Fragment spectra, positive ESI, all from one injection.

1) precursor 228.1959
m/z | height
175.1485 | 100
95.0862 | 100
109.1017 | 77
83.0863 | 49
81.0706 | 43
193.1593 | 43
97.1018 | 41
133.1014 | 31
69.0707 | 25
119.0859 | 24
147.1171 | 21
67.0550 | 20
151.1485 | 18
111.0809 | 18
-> Composition C13H26NO2+; not identified further. Likely class: Fatty Acyls. RT = 13.9 min.
Peak formulas, by exact mass: 193.1593: C13H21O+ loss of H2O + NH3 | 175.1485: C13H19+ loss of 2 H2O + NH3 | 151.1485: C11H19+ loss of C2H7NO2 | 147.1171: C11H15+ loss of C2H11NO2 | 133.1014: C10H13+ loss of C3H13NO2 | 119.0859: C9H11+ | 111.0809: C7H11O+ | 109.1017: C8H13+ | 97.1018: C7H13+ | 95.0862: C7H11+ | 83.0863: C6H11+ | 81.0706: C6H9+ | 69.0707: C5H9+ | 67.0550: C5H7+

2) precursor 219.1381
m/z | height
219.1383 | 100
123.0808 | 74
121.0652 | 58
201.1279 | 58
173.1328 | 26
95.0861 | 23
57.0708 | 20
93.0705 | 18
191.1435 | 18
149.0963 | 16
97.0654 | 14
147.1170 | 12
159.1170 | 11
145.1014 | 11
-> Composition C14H19O2+; not identified further. RT = 13.9 min.
Peak formulas, by exact mass: 219.1383: precursor | 201.1279: C14H17O+ loss of H2O | 191.1435: C13H19O+ loss of CO | 173.1328: C13H17+ loss of CH2O2 | 159.1170: C12H15+ loss of C2H4O2 | 149.0963: C10H13O+ loss of C4H6O | 147.1170: C11H15+ loss of C3H4O2 | 145.1014: C11H13+ loss of C3H6O2 | 123.0808: C8H11O+ loss of C6H8O | 121.0652: C8H9O+ loss of C6H10O | 97.0654: C6H9O+ | 95.0861: C7H11+ | 93.0705: C7H9+ | 57.0708: C4H9+

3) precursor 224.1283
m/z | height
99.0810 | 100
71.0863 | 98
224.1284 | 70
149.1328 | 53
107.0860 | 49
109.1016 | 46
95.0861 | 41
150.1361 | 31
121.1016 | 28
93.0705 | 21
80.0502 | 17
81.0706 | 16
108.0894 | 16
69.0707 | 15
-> Best ion formula, uncertain: C12H18NO3+. RT = 13.9 min.
Peak formulas, by exact mass: 224.1284: precursor | 149.1328: C11H17+ loss of CHNO3 | 121.1016: C9H13+ | 109.1016: C8H13+ | 107.0860: C8H11+ | 99.0810: C6H11O+ | 95.0861: C7H11+ | 93.0705: C7H9+ | 81.0706: C6H9+ | 80.0502: C5H6N+ | 71.0863: C5H11+ | 69.0707: C5H9+

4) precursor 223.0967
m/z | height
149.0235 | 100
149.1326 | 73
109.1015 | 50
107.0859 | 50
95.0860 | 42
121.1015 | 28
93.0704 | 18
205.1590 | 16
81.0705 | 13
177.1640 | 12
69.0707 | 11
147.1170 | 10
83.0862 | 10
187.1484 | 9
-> C12H15O4+; most likely C12H14O4 as [M+H]+. No structure assigned. RT = 13.9 min.
Peak formulas, by exact mass: 149.0235: C8H5O3+ loss of C4H10O | 121.1015: C9H13+ | 109.1015: C8H13+ | 107.0859: C8H11+ | 95.0860: C7H11+ | 93.0704: C7H9+ | 83.0862: C6H11+ | 81.0705: C6H9+ | 69.0707: C5H9+

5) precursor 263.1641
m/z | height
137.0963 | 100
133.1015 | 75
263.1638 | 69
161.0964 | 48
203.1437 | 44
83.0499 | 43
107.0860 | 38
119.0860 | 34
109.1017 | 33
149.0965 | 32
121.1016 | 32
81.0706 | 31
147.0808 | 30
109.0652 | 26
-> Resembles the [M+H-H2O]+ spectrum of Walleminone (C=C1CC(O)C(O)C(C)C(=O)CC2C1CC2(C)C, m/z 235.1693); the precursor differs by +CO. 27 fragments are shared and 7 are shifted. That gives C16H23O3+. The scaffold is a hypothesis. RT = 13.8 min.
Peak formulas, by exact mass: 263.1638: precursor | 203.1437: C14H19O+ loss of C2H4O2 | 161.0964: C11H13O+ | 149.0965: C10H13O+ | 147.0808: C10H11O+ | 137.0963: C9H13O+ | 133.1015: C10H13+ | 121.1016: C9H13+ | 119.0860: C9H11+ | 109.1017: C8H13+ | 109.0652: C7H9O+ | 107.0860: C8H11+ | 83.0499: C5H7O+ | 81.0706: C6H9+

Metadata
Species: Mus musculus
Mass spectrometer: Q-Exactive
Study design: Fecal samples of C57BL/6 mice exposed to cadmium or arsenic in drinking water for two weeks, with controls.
Sample metadata: strain: C57BL/6; method: nanoLC Q-Exactive positive DDA; material: feces; time: 2 weeks exposure; medium: drinking water
Data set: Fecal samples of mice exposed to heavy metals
